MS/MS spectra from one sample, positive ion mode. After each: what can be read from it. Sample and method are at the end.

{"spectrum": "F1", "precMz": 405.2993, "chargeState": "1+", "mass_to_charge": [57.9995, 80.9477, 82.9450, 90.9764, 151.0755, 191.1063], "int": [5, 30, 6, 12, 100, 10], "label": ["", "", "", "", "C9H11O2+", "C12H15O2+"]}
Assignment: Ion formula C25H41O4+; adduct and structure open. Elutes at 440 s.
Possible structures for C25H40O4 [M+H]+ (probability): 21% 11'-Carboxy-gamma-chromanol, Cc1c(O)cc2c(c1C)OC(C)(CCCC(C)CCCC(C)CCC(=O)O)CC2 | 79% not listed

{"spectrum": "F2", "precMz": 163.0753, "chargeState": "1+", "mass_to_charge": [100.0244, 105.0335, 106.0367, 113.9638, 116.9662, 118.0351, 131.9745, 139.9823, 140.0297, 163.0755], "int": [36, 100, 4, 14, 5, 12, 4, 16, 13, 24], "label": ["", "C7H5O+ loss of C3H6O", "", "", "", "", "", "", "", "precursor"]}
Assignment: Ion formula C10H11O2+; adduct and structure open. Elutes at 388 s.

{"spectrum": "F3", "precMz": 464.3136, "chargeState": "1+", "mass_to_charge": [95.0857, 292.2993, 293.3011, 310.3091, 312.7398, 343.8159, 446.3022, 464.3118], "int": [6, 100, 9, 82, 5, 6, 35, 37], "label": ["C7H11+", "C20H38N+", "", "", "", "", "C23H45NO5P+ loss of H2O", "precursor"]}
Assignment: [M+H]+ of LPE O-18:2, C23H46NO6P. Elutes at 390 s.

{"spectrum": "F4", "precMz": 554.3505, "chargeState": "1+", "mass_to_charge": [126.0220, 151.0754, 161.0962, 175.1122, 189.1276, 191.1065, 205.1220, 404.2810, 411.3239, 429.3352], "int": [61, 100, 5, 13, 13, 24, 10, 5, 6, 6], "label": ["C2H8NO3S+", "C9H11O2+", "C11H13O+", "C12H15O+", "C13H17O+", "C12H15O2+", "C13H17O2+", "", "", "C28H45O3+"]}
Assignment: Likely formula C30H51NO6S ([M+H]+, ion C30H52NO6S+). Likely class: Prenol lipids. Elutes at 398 s.
Possible structures for C30H51NO6S [M+H]+ (probability): 20% Cc1c(O)cc2c(c1C)OC(C)(CCCC(C)CCCC(C)CCCC(C)C(=O)NCCS(=O)(=O)O)CC2 (in silico) | 80% not listed

{"spectrum": "F5", "precMz": 207.1239, "chargeState": "1+", "mass_to_charge": [80.9480, 83.0606, 115.9641, 124.0870, 133.9749, 148.0867, 149.0709, 165.1137, 166.0974, 207.1239], "int": [25, 14, 21, 26, 5, 25, 5, 100, 25, 28], "label": ["", "C4H7N2+", "", "C6H10N3+ loss of C4H5NO", "", "C8H10N3+ loss of C2H5NO", "C8H9N2O+ loss of C2H6N2", "C8H13N4+ loss of C2H2O", "C8H12N3O+ loss of C2H3N", "precursor"]}
Assignment: Ion formula C10H15N4O+; adduct and structure open. Elutes at 551 s.

{"spectrum": "F6", "precMz": 286.2733, "chargeState": "1+", "mass_to_charge": [57.0704, 62.0604, 71.0858, 81.0702, 82.9450, 95.0857, 222.8985, 240.9100, 269.2473, 286.2746], "int": [10, 100, 4, 4, 5, 4, 3, 13, 15, 10], "label": ["C4H9+", "C2H8NO+", "", "", "", "C7H11+", "", "", "C17H33O2+ loss of NH3", "precursor"]}
Assignment: NAE 15:0, C17H35NO2, [M+H]+; N-acylethanolamine by its class-specific fragments. Branching and the place of the chain on the backbone are not determined. Elutes at 409 s.

{"spectrum": "F7", "precMz": 137.1074, "chargeState": "1+", "mass_to_charge": [80.0499, 94.0652, 95.0605, 96.0816, 108.0474, 109.0763, 111.0556, 118.0659, 120.0559, 137.1073], "int": [3, 5, 6, 2, 2, 6, 5, 2, 2, 100], "label": ["C5H6N+ loss of C3H7N", "C6H8N+ loss of C2H5N", "C5H7N2+ loss of C3H6", "C6H10N+ loss of C2H3N", "", "C6H9N2+ loss of C2H4", "", "", "", "precursor"]}
Assignment: Ion formula C8H13N2+; adduct and structure open. Elutes at 548 s.

{"spectrum": "F8", "precMz": 137.1074, "chargeState": "1+", "mass_to_charge": [50.9995, 94.0650, 95.0602, 96.1128, 102.8759, 103.9688, 109.0759, 137.1072], "int": [2, 5, 5, 3, 3, 2, 5, 100], "label": ["", "C6H8N+ loss of C2H5N", "C5H7N2+ loss of C3H6", "", "", "", "C6H9N2+ loss of C2H4", "precursor"]}
Assignment: Likely formula C8H12N2 ([M+H]+, ion C8H13N2+). Elutes at 569 s.
Possible structures for C8H12N2 [M+H]+ (probability): 40% betahistine, CNCCc1ccccn1 | 11% 6,7,8,9-tetrahydro-4H-pyrido[1,2-a]pyrimidine, C1=CN=C2CCCCN2C1 | 9% 2-Methyl-3-propylpyrazine, CCCc1nccnc1C | 40% not listed

{"spectrum": "F9", "precMz": 161.0821, "chargeState": "1+", "mass_to_charge": [93.0450, 119.0605, 120.0555, 121.0508, 121.0633, 133.0758, 134.0714, 145.0759, 146.0839, 161.0824], "int": [3, 6, 14, 3, 3, 8, 17, 3, 6, 100], "label": ["C5H5N2+ loss of C3H4N2", "C7H7N2+ loss of CH2N2", "C6H6N3+ loss of C2H3N", "C5H5N4+ loss of C3H4", "C6H7N3+•", "", "C7H8N3+ loss of HCN", "", "", "precursor"]}
Assignment: Ion formula C8H9N4+; adduct and structure open. Elutes at 453 s.

{"spectrum": "F10", "precMz": 161.0821, "chargeState": "1+", "mass_to_charge": [113.9636, 116.0706, 118.0648, 119.0601, 120.0553, 131.9737, 133.0759, 134.0710, 146.0841, 161.0822], "int": [4, 9, 3, 11, 20, 4, 10, 18, 3, 100], "label": ["", "", "", "C7H7N2+ loss of CH2N2", "C6H6N3+ loss of C2H3N", "", "", "C7H8N3+ loss of HCN", "", "precursor"]}
Assignment: Ion formula C8H9N4+; adduct and structure open. Elutes at 432 s.

{"spectrum": "F11", "precMz": 435.2872, "chargeState": "1+", "mass_to_charge": [81.0701, 83.0857, 90.9766, 95.0854, 97.1012, 112.9998, 153.0546, 162.9980, 169.0260, 187.0366], "int": [15, 7, 21, 15, 13, 100, 14, 8, 90, 14], "label": ["C6H9+", "C6H11+", "", "C7H11+", "C7H13+", "CH6O4P+", "C8H9O3+", "", "C4H10O5P+", "C4H12O6P+"]}
Assignment: Likely formula C22H43O6P ([M+H]+, ion C22H44O6P+). Elutes at 462 s.
Possible structures for C22H43O6P [M+H]+ (probability): 15% CCCCCCCCC=CCCCCCCC=COCC(O)COP(=O)(O)OC (in silico) | 85% not listed

{"spectrum": "F12", "precMz": 480.3445, "chargeState": "1+", "mass_to_charge": [60.0812, 81.0699, 86.0965, 104.1070, 124.9999, 165.0910, 181.0262, 184.0732, 240.1000, 480.3450], "int": [7, 4, 47, 100, 26, 14, 19, 34, 14, 64], "label": ["C3H10N+", "C6H9+", "C5H12N+", "C5H14NO+", "C2H6O4P+", "C10H13O2+", "C5H10O5P+", "C5H15NO4P+", "C8H19NO5P+", "precursor"]}
Assignment: Ion formula C24H51NO6P+; adduct and structure open. Elutes at 387 s.

{"spectrum": "F13", "precMz": 256.2630, "chargeState": "1+", "mass_to_charge": [57.0703, 69.0702, 71.0858, 74.0604, 85.1012, 88.0757, 102.0914, 116.1069, 140.0683, 256.2633], "int": [5, 1, 2, 3, 1, 11, 6, 2, 1, 100], "label": ["C4H9+", "C5H9+", "C5H11+", "C3H8NO+", "C6H13+", "C4H10NO+", "C5H12NO+", "C6H14NO+", "", "precursor"]}
Assignment: [M+H]+, C16H33NO, CCCCCCCCCCCCCCCC(N)=O, Palmitamide [level 2] Branching and double-bond position are not determined by this spectrum. Elutes at 453 s.

{"spectrum": "F14", "precMz": 136.0868, "chargeState": "1+", "mass_to_charge": [91.0541, 94.0400, 94.0650, 95.0604, 96.0685, 108.0556, 108.0810, 109.0759, 119.0605, 136.0871], "int": [5, 7, 32, 21, 5, 6, 4, 32, 7, 100], "label": ["", "C4H4N3+ loss of C3H6", "C6H8N+ loss of CH2N2", "C5H7N2+ loss of C2H3N", "", "C5H6N3+ loss of C2H4", "", "C6H9N2+ loss of HCN", "C7H7N2+ loss of NH3", "precursor"]}
Assignment: Ion formula C7H10N3+; adduct and structure open. Elutes at 504 s.

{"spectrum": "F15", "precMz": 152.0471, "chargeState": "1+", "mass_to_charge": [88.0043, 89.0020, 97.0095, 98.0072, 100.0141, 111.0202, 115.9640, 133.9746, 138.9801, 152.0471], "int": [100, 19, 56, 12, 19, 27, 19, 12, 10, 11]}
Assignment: Unknown. Elutes at 503 s.

{"spectrum": "F16", "precMz": 163.0978, "chargeState": "1+", "mass_to_charge": [100.0242, 105.0332, 113.9637, 121.0759, 122.0712, 135.0665, 135.0914, 136.0870, 146.0709, 163.0977], "int": [8, 8, 7, 7, 18, 3, 8, 11, 7, 100], "label": ["", "", "", "C7H9N2+ loss of CH2N2", "C6H8N3+ loss of C2H3N", "C6H7N4+ loss of C2H4", "", "C7H10N3+ loss of HCN", "C8H8N3+ loss of NH3", "precursor"]}
Assignment: Ion formula C8H11N4+; adduct and structure open. Elutes at 442 s.

{"spectrum": "F17", "precMz": 240.0840, "chargeState": "1+", "mass_to_charge": [73.0287, 86.0600, 87.0441, 89.0596, 90.9767, 158.0811, 172.0968, 173.1000, 182.8941, 240.0842], "int": [7, 3, 91, 6, 8, 28, 100, 3, 2, 9], "label": ["C3H5O2+", "", "C4H7O2+", "C4H9O2+", "", "C7H12NO3+ loss of C2H3NaO2", "C8H14NO3+ loss of CHNaO2", "", "", "precursor"]}
Assignment: Ion formula C9H15NNaO5+; adduct and structure open. This ion alone may not settle the call. Elutes at 515 s.

{"spectrum": "F18", "precMz": 568.4425, "chargeState": "1+", "mass_to_charge": [57.0703, 71.0860, 73.0286, 80.9479, 85.1012, 89.0598, 90.9765, 133.0859, 177.1122, 226.9520], "int": [24, 10, 100, 10, 11, 76, 14, 47, 12, 9], "label": ["C4H9+", "C5H11+", "C3H5O2+", "", "C6H13+", "C4H9O2+", "", "C6H13O3+", "C8H17O4+", ""]}
Assignment: Likely formula C29H58O9 ([M+NH4]+, ion C29H62NO9+). Elutes at 492 s.

{"spectrum": "F19", "precMz": 172.1331, "chargeState": "1+", "mass_to_charge": [67.0545, 72.0447, 83.0856, 87.0441, 89.0710, 109.1012, 148.9773, 149.9405, 150.0141, 155.1067], "int": [51, 12, 8, 76, 14, 100, 8, 13, 12, 12], "label": ["C5H7+", "", "C6H11+ loss of C3H7NO2", "C4H7O2+ loss of C5H11N", "", "C8H13+ loss of CH5NO2", "", "", "", "C9H15O2+ loss of NH3"]}
Assignment: Ion formula C9H18NO2+; adduct and structure open. May be an in-source fragment. Elutes at 418 s.

{"spectrum": "F20", "precMz": 422.3263, "chargeState": "1+", "mass_to_charge": [145.1011, 149.1324, 213.1645, 215.1797, 309.2569, 337.2522, 355.2632, 369.2787, 373.2740, 405.3003], "int": [42, 12, 12, 18, 100, 34, 81, 27, 66, 56], "label": ["C11H13+", "C11H17+", "C16H21+", "C16H23+", "C23H33+", "C24H33O+ loss of CH11NO3", "C24H35O2+ loss of CH9NO2", "C25H37O2+ loss of 2 H2O + NH3", "C24H37O3+ loss of CH7NO", "C25H41O4+ loss of NH3"]}
Assignment: Ion formula C25H44NO4+; adduct and structure open. Likely class: Steroids and steroid derivatives. Elutes at 382 s.

{"spectrum": "F21", "precMz": 359.2580, "chargeState": "1+", "mass_to_charge": [81.0700, 90.9767, 95.0855, 135.0801, 151.0753, 175.1115, 177.0907, 189.1275, 191.1067, 205.1222], "int": [10, 6, 5, 6, 57, 13, 10, 4, 100, 17], "label": ["C6H9+", "", "C7H11+", "C9H11O+", "C9H11O2+", "C12H15O+", "C11H13O2+", "C13H17O+", "C12H15O2+", "C13H17O2+"]}
Assignment: Ion formula C23H35O3+; adduct and structure open. Elutes at 406 s.

{"spectrum": "F22", "precMz": 330.2634, "chargeState": "1+", "mass_to_charge": [69.0701, 76.0395, 81.0700, 83.0856, 90.9767, 97.1009, 121.1011, 135.1169, 220.9344, 312.2531], "int": [13, 100, 6, 13, 24, 11, 15, 7, 13, 21], "label": ["C5H9+", "C2H6NO2+", "C6H9+", "C6H11+", "", "C7H13+", "C9H13+", "C10H15+", "", "C18H34NO3+ loss of H2O"]}
Assignment: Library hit: 3-hydroxyhexadecanoyl glycine; C18H35NO4; [M+H]+; N(CC(=O)O)C(=O)CC(O)CCCCCCCCCCCCC. The spectrum does not place double bonds or branches. Class: Carboxylic acids and derivatives. Elutes at 388 s.

{"spectrum": "F23", "precMz": 308.2786, "chargeState": "1+", "mass_to_charge": [57.0704, 71.0857, 85.1012, 89.0597, 89.9267, 90.9767, 133.0859, 151.0967, 225.8031, 291.2539], "int": [25, 22, 13, 100, 6, 6, 9, 61, 6, 11], "label": ["C4H9+", "C5H11+", "C6H13+", "", "", "", "", "C6H15O4+", "", "C16H35O4+ loss of NH3"]}
Assignment: Likely formula C16H34O4 ([M+NH4]+, ion C16H38NO4+). Likely class: Organooxygen compounds. Elutes at 376 s.
Possible structures for C16H34O4 [M+NH4]+ (probability): 49% 2-[2-(2-decoxyethoxy)ethoxy]ethanol, CCCCCCCCCCOCCOCCOCCO | 14% 2-[2-[2-(8-methylnonoxy)ethoxy]ethoxy]ethanol, CC(C)CCCCCCCOCCOCCOCCO | 6% 2-[2-[2-(3-methylnonoxy)ethoxy]ethoxy]ethanol, CCCCCCC(C)CCOCCOCCOCCO | 4% 2-[2-[2-(7-methylnonoxy)ethoxy]ethoxy]ethanol, CCC(C)CCCCCCOCCOCCOCCO | 27% not listed

{"spectrum": "F24", "precMz": 496.3842, "chargeState": "1+", "mass_to_charge": [57.0703, 71.0857, 73.0286, 80.9478, 85.1011, 89.0597, 133.0856, 140.0687, 177.1123, 283.1753], "int": [29, 34, 72, 12, 11, 100, 53, 11, 14, 11], "label": ["C4H9+", "C5H11+", "C3H5O2+", "", "C6H13+", "C4H9O2+", "C6H13O3+", "", "C8H17O4+", "C12H27O7+"]}
Assignment: Likely formula C25H50O8 ([M+NH4]+, ion C25H54NO8+). Likely class: Carboxylic acids and derivatives. Elutes at 454 s.
Possible structures for C25H50O8 [M+NH4]+ (probability): 18% CCCCCCCCCCCCOCCOCCOCCOCCOCCOCCOC=O (in silico) | 82% not listed

{"spectrum": "F25", "precMz": 427.3568, "chargeState": "1+", "mass_to_charge": [69.0702, 83.0856, 97.1013, 149.0962, 163.1119, 165.0911, 177.0910, 191.1064, 205.1224, 427.3568], "int": [28, 12, 8, 8, 8, 100, 6, 9, 12, 6], "label": ["C5H9+", "C6H11+", "C7H13+", "C10H13O+", "C11H15O+", "C10H13O2+", "C11H13O2+", "C12H15O2+", "C13H17O2+", "precursor"]}
Assignment: Ion formula C29H47O2+; adduct and structure open. Likely class: Prenol lipids. Elutes at 480 s.

{"spectrum": "F26", "precMz": 162.1025, "chargeState": "1+", "mass_to_charge": [90.9765, 116.0702, 120.0558, 121.0507, 121.0757, 122.0711, 134.0709, 135.0659, 135.0913, 162.1023], "int": [3, 7, 11, 10, 3, 6, 10, 7, 9, 100], "label": ["", "", "C6H6N3+ loss of C3H6", "", "C7H9N2+ loss of C2H3N", "C6H8N3+ loss of C3H4", "C7H8N3+ loss of C2H4", "", "C8H11N2+ loss of HCN", "precursor"]}
Assignment: Ion formula C9H12N3+; adduct and structure open. Elutes at 457 s.

{"spectrum": "F27", "precMz": 526.4307, "chargeState": "1+", "mass_to_charge": [57.0703, 71.0857, 80.9481, 85.1013, 89.0598, 133.0861, 177.1125, 327.2007, 352.2564, 470.0399], "int": [10, 10, 7, 8, 100, 62, 10, 26, 7, 6], "label": ["C4H9+", "C5H11+", "", "C6H13+", "", "", "", "C14H31O8+", "", ""]}
Assignment: Likely formula C27H56O8 ([M+NH4]+, ion C27H60NO8+). Likely class: Organooxygen compounds. Elutes at 438 s.
Possible structures for C27H56O8 [M+NH4]+ (probability): 19% CCCCCCCCCCCCCOCCOCCOCCOCCOCCOCCOCCO | 10% CCCCCCCCCCCC(C)OCCOCCOCCOCCOCCOCCOCCO (in silico) | 71% not listed

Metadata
Organism: Mus musculus
Mass spectrometer: Q Exactive
Preparation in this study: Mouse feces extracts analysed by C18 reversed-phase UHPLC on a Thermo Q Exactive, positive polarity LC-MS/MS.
Material: feces
Medium: low-fat diet
Genotype: Fpr1 knockout
Project: SEED - Fpr1
